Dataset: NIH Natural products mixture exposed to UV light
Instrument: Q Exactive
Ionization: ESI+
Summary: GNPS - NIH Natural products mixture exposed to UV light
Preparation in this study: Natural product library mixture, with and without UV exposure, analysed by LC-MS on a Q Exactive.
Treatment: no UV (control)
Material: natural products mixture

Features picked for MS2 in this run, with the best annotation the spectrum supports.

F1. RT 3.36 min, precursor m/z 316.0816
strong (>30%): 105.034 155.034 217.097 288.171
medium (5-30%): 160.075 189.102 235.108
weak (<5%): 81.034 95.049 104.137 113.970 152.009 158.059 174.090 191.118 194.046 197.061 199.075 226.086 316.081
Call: No annotation.

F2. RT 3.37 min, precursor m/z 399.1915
strong (>30%): 227.070 [C14H11O3+] 312.123 [C18H18NO4+] 399.191 [precursor]
medium (5-30%): 114.091 [C6H12NO+] 269.081 [C16H13O4+]
weak (<5%): 98.060 [C5H8NO+] 241.086 [C15H13O3+] 268.097 [C16H14NO3+]
Call: C22H26N2O5, [M+H]+: Cc1coc2cc3oc(=O)c(CCC(=O)NCCN4CCOCC4)c(C)c3cc12 or an isomer (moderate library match).

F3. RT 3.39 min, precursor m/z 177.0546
strong (>30%): 177.054 [precursor]
medium (5-30%): 121.065 [C8H9O+] 133.065 [C9H9O+]
weak (<5%): 79.054 103.054 [C8H7+] 105.070 118.041 [C8H6O+•] 149.060 [C9H9O2+] 162.031
Call: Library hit: herniarin; C10H8O3; [M+H]+; COc1ccc2ccc(=O)oc2c1.

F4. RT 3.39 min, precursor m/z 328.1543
strong (>30%): 56.050 [C3H6N+] 95.085 [C7H11+] 112.112 [C7H14N+] 163.039 [C9H7O3+] 167.130 189.054 [C11H9O3+] 234.076 [C12H12NO4+] 328.156 [precursor]
medium (5-30%): 67.055 [C5H7+] 94.078 138.128 [C9H16N+] 217.050 [C12H9O4+]
weak (<5%): 55.018 58.066 [C3H8N+] 72.045 74.060 [C3H8NO+] 84.044 86.060 [C4H8NO+] 87.068 93.070 110.096 111.104 166.122 [C10H16NO+] 215.042 246.077 268.076 274.070 274.763
Call: Composition C19H22NO4+; not identified further. Class: Coumarins and derivatives. Estimated probability 0.99.

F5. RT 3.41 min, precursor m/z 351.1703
strong (>30%): 161.060 [C10H9O2+] 351.170 [precursor]
medium (5-30%): 265.097 [C16H13N2O2+]
weak (<5%): 90.977 133.065 189.102 191.118 217.097 249.102 249.139 319.145 [C20H19N2O2+]
Call: Best ion formula, uncertain: C21H23N2O3+. Estimated probability 0.87.

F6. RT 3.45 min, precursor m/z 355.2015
strong (>30%): 58.066 [C3H8N+] 144.081 [C10H10N+] 224.128 [C12H18NO3+] 355.201 [precursor]
weak (<5%): 118.065 212.128
Call: Composition C21H27N2O3+; not identified further. Estimated probability 1.00.

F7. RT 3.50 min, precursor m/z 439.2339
strong (>30%): 288.171 [C16H22N3O2+]
medium (5-30%): 217.097 [C12H13N2O2+] 235.108 [C12H15N2O3+] 316.165 [C17H22N3O3+]
weak (<5%): 160.075 [C10H10NO+] 189.055 189.102 [C11H13N2O+] 191.118 [C11H15N2O+] 217.050
Call: [M+H]+ of C24H30N4O4; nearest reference COc1cccc(NC(=O)C(NC(=O)N2CC3CC(C2)c2cccc(=O)n2C3)C(C)C)c1, or a close isomer. Could also be COc1ccc(NC(=O)C(NC(=O)N2CC3CC(C2)c2cccc(=O)n2C3)C(C)C)cc1.

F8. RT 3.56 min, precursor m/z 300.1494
strong (>30%): 144.081 [C10H10N+] 271.123 [C19H15N2+]
medium (5-30%): 157.076 [C10H9N2+] 256.099 [C18H12N2+•] 300.149 [precursor]
weak (<5%): 158.084 257.107 [C18H13N2+] 269.107 [C19H13N2+] 283.123 [C20H15N2+]
Call: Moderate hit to Komarovicine, c1cnc2c(C3NCCc4c3[nH]c3ccccc43)cccc2c1; C20H17N3 as [M+H]+. The formula is firmer than the structure.

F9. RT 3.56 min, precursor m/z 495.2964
strong (>30%): 112.076 [C6H10NO+] 121.065 [C8H9O+ methoxybenzyl]
medium (5-30%): 120.081 [C8H10N+ phenylalanine immonium] 183.149 [C10H19N2O+] 211.144 [C11H19N2O2+] 330.217 [C19H28N3O2+ from *C(NC(=O)C1CCN(C(=O)C(N)Cc2ccccc2)CC1)C(C)C] 348.228 [C19H30N3O3+ from *N1CCC(C(=O)NC(C(=O)NCc2ccc(OC)cc2)C(C)C)CC1] 358.212 [C20H28N3O3+ from *C(=O)C(NC(=O)C1CCN(C(=O)C(N)Cc2ccccc2)CC1)C(C)C] 495.298 [precursor]
weak (<5%): 72.081 84.081 174.128 [C12H16N+] 237.161 348.268
Call: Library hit: COc1ccc(CNC(=O)C(NC(=O)C2CCN(C(=O)C(N)Cc3ccccc3)CC2)C(C)C)cc1; C28H38N4O4; [M+H]+.

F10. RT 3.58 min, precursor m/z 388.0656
strong (>30%): 189.102 [C11H13N2O+] 217.097 [C12H13N2O2+] 235.108 388.065 [precursor]
medium (5-30%): 146.060 [C9H8NO+] 158.060 [C10H8NO+] 160.076 [C10H10NO+] 174.091 [C11H12NO+] 191.117 [C11H15N2O+]
weak (<5%): 72.045 81.050 85.903 130.846 132.044 148.075 [C9H10NO+] 166.840 172.076 228.125 260.904 296.905
Call: Likely formula C18H18BrN3O2 ([M+H]+, ion C18H19BrN3O2+). Estimated probability 1.00.
Ranked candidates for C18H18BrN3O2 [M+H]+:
- O=C(Nc1ccccc1Br)N1CC2CC(C1)c1cccc(=O)n1C2 (in silico): 0.09
- O=C(Nc1cccc(Br)c1)N1CC2CC(C1)c1cccc(=O)n1C2 (in silico): 0.07
- O=C(Nc1ccc(Br)cc1)N1CC2CC(C1)c1cccc(=O)n1C2: 0.06
- other: 0.78

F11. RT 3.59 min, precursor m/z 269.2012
strong (>30%): 124.112 [C8H14N+] 158.096 [C11H12N+]
medium (5-30%): 269.201 [precursor]
weak (<5%): 112.112 143.073
Call: Likely formula C18H24N2 ([M+H]+, ion C18H25N2+). Estimated probability 0.91.
Ranked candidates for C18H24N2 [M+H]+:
- CCC1=CCN(CCc2c(C)[nH]c3ccccc23)CC1: 0.36
- CCC1=CCCN(CCc2cn(C)c3ccccc23)C1: 0.08
- CC1CCC2(C)c3c(c4ccccc4n3C)CCN2C1: 0.05
- other: 0.51

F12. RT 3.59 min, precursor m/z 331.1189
strong (>30%): 83.060 [C4H7N2+] 331.119 [precursor]
medium (5-30%): 160.087 249.066 [C15H9N2O2+] 258.143
weak (<5%): 56.050 [C3H6N+] 105.033 [C7H5O+ benzoyl] 161.091 172.116 185.038 185.071 [C11H9N2O+] 257.139
Call: [M+H]+ of Auranthine (C19H14N4O2); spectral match. C12=Nc3ccccc3C(=O)NC1CCc1nc3ccccc3c(=O)n12

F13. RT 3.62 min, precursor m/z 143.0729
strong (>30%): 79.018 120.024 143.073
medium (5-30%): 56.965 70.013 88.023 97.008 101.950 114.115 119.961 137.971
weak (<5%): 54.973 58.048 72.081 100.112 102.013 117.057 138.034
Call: No annotation.

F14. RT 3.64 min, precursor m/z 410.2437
strong (>30%): 121.065 [C8H9O+] 132.081 [C9H10N+]
medium (5-30%): 119.060 [C7H7N2+] 149.071 [C8H9N2O+] 245.165 [C15H21N2O+] 273.159 [C16H21N2O2+] 353.113 354.116
weak (<5%): 80.050 86.096 92.049 107.060 108.044 109.076 120.045 120.064 122.079 130.065 150.074 217.050 218.053 251.175 342.117 410.239
Call: Likely formula C24H31N3O3 ([M+H]+, ion C24H32N3O3+). Estimated probability 0.97.
Ranked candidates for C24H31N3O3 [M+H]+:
- COc1ccc(CNC(=O)C(CC(C)C)NC(=O)C2Cc3ccccc3CN2)cc1: 0.07
- CCC(C)C(NC(=O)C1Cc2ccccc2CN1)C(=O)NCc1ccc(OC)cc1: 0.03
- other: 0.90

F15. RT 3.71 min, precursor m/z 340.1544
strong (>30%): 93.070 [C7H9+] 121.101 [C9H13+] 136.112 [C9H14N+] 137.120 138.128 [C9H16N+] 150.128 [C10H16N+] 179.130 [C11H17NO+•] 340.154 [precursor]
medium (5-30%): 79.054 [C6H7+] 108.081 [C7H10N+] 120.093 151.135 175.039 [C10H7O3+] 178.122 [C11H16NO+] 203.033 [C11H7O4+] 220.060 [C11H10NO4+] 312.159 [C19H22NO3+]
weak (<5%): 55.055 67.054 83.073 91.054 95.073 105.070 108.093 109.089 109.101 119.085 122.096 147.044 [C9H7O2+] 150.091 163.039 164.107 [C10H14NO+]
Call: Composition C20H22NO4+; not identified further. Class: Coumarins and derivatives. Estimated probability 0.99.

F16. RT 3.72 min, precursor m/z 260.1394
strong (>30%): 121.076 [C7H9N2+] 147.055 [C8H7N2O+] 175.050 [C9H7N2O2+] 192.077 [C9H10N3O2+] 260.139 [precursor]
medium (5-30%): 69.070 [C5H9+] 119.060 [C7H7N2+] 193.061 204.077 [C10H10N3O2+] 230.045
weak (<5%): 84.081 86.096 94.065 98.097 149.071 164.082 [C8H10N3O+] 232.145 245.068
Call: Likely formula C14H17N3O2 ([M+H]+, ion C14H18N3O2+). Estimated probability 0.92.

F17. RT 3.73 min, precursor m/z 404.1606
strong (>30%): 99.068 336.123 [C20H18NO4+] 404.160 [precursor]
medium (5-30%): 69.045 [C3H5N2+] 251.070 [C16H11O3+] 279.065 [C17H11O4+]
weak (<5%): 58.066 278.081 [C17H12NO3+]
Call: O=C(COc1ccc2c(-c3ccccc3)cc(=O)oc2c1)NCCCn1ccnc1 or a close isomer (C23H21N3O4, [M+H]+). Estimated probability 0.92.
Ranked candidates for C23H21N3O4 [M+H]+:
- O=C(COc1ccc2c(-c3ccccc3)cc(=O)oc2c1)NCCCn1ccnc1: 0.18
- O=C(COc1ccc2c(=O)c(-c3ccccc3)coc2c1)NCCCn1ccnc1: 0.05
- other: 0.77

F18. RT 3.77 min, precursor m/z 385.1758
strong (>30%): 112.076 [C6H10NO+] 127.087 [C6H11N2O+] 229.086 [C14H13O3+] 340.154 [C20H22NO4+] 385.176 [precursor]
medium (5-30%): 57.058 82.065 [C5H8N+] 84.081 [C5H10N+] 96.081 [C6H10N+] 125.083 126.091 [C7H12NO+] 129.102 [C6H13N2O+] 141.102 [C7H13N2O+] 169.097 [C8H13N2O2+] 170.105 171.113 [C8H15N2O2+] 201.091 [C13H13O2+] 257.080 [C15H13O4+] 298.108 368.149 [C21H22NO5+]
weak (<5%): 81.921 83.073 97.089 111.092 124.075 [C7H10NO+] 140.984 197.976 216.078 312.162 327.221 367.162
Call: NC(=O)C1CCN(C(=O)COc2ccc3c4c(c(=O)oc3c2)CCCC4)CC1 or a close isomer (C21H24N2O5, [M+H]+). Class: Coumarins and derivatives. Estimated probability 0.91.
Ranked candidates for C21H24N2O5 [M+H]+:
- Cc1c(OCC(=O)N2CCC(C(N)=O)CC2)ccc2c3c(c(=O)oc12)CCC3: 0.21
- NC(=O)C1CCN(C(=O)COc2ccc3c4c(c(=O)oc3c2)CCCC4)CC1: 0.20
- other: 0.59
